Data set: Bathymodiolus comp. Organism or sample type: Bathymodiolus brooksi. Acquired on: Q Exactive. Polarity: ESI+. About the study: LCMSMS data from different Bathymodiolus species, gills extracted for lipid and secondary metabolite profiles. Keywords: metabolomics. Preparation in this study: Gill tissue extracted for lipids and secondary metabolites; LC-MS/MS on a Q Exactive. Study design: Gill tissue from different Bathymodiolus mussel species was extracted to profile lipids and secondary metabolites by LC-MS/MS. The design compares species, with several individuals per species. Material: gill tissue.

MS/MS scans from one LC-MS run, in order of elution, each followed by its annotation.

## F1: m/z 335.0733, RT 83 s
strong (>30%): 98.9845 [H4O4P+] 173.0210 [C3H10O6P+] 261.0369 [C6H14O9P+ (C3H6O2 lost)]
medium (5-30%): 81.0340 [C5H5O+] 84.0814 109.0287 [C6H5O2+] 127.0390 [C6H7O3+] 163.0603 [C6H11O5+] 238.2169 274.1932
weak (<5%): 70.0658 75.0446 85.0288 [C4H5O2+] 116.9951 129.1025 145.0496 [C6H9O4+] 219.9714 335.0733 [C9H20O11P+ (precursor)]
Assignment: Ion C9H20O11P+, likely [M+H]+ of C9H19O11P; structure open. Class: Glycerophospholipids.
Chance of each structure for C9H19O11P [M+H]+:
  39% Glycerylphosphoinositol, O=P(O)(OCC(O)CO)OC1C(O)C(O)C(O)C(O)C1O
  4% O=P(O)(OCC(O)CO)OC1OC(CO)C(O)C(O)C1O
  3% O=P(O)(OC(CO)CO)OC1C(O)C(O)C(O)C(O)C1O (in silico)
  54% none of these

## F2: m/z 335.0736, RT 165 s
strong (>30%): 98.9846 [H4O4P+] 173.0210 [C3H10O6P+] 238.2167 274.1934
medium (5-30%): 81.0342 [C5H5O+] 109.0288 [C6H5O2+] 127.0391 [C6H7O3+] 145.0494 [C6H9O4+] 163.0605 [C6H11O5+] 261.0371 [C6H14O9P+ (C3H6O2 lost)] 262.8741 266.8792 289.1311 290.1094 303.1413 306.8643 308.1199
weak (<5%): 324.8363
Assignment: Ion C9H20O11P+, likely [M+H]+ of C9H19O11P; structure open.
Chance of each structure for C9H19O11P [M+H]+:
  18% Glycerylphosphoinositol, O=P(O)(OCC(O)CO)OC1C(O)C(O)C(O)C(O)C1O
  3% O=P(O)(OC(CO)CO)OC1C(O)C(O)C(O)C(O)C1O (in silico)
  79% none of these

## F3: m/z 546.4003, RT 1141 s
strong (>30%): 71.0862 [C5H11+] 89.0602 133.0860 291.2321 [C19H31O2+]
medium (5-30%): 57.0704 [C4H9+] 85.1017 [C6H13+] 87.0442 [C4H7O2+] 121.0652 [C8H9O+] 165.0909 [C10H13O2+] 177.1121 184.0733 [C9H12O4+•] 209.1164 247.2062 [C17H27O+] 274.8701
weak (<5%): 59.0498 [C3H7O+] 147.0795 363.0494 546.4052 [C29H56NO8+ (precursor)]
Assignment: Ion C29H56NO8+, likely [M+NH4]+ of C29H52O8; structure open. Class: Phenol ethers.
Chance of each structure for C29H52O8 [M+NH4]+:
  49% CCCCCCCCCc1ccc(OCCOCCOCCOCCOCCOCCOCCO)cc1
  6% CCCCCCC(C)(C)c1ccc(OCCOCCOCCOCCOCCOCCOCCO)cc1
  5% CCC(C)CCC(CC)c1ccc(OCCOCCOCCOCCOCCOCCOCCO)cc1
  3% CC(C)CCCCCCc1ccc(OCCOCCOCCOCCOCCOCCOCCO)cc1
  37% none of these
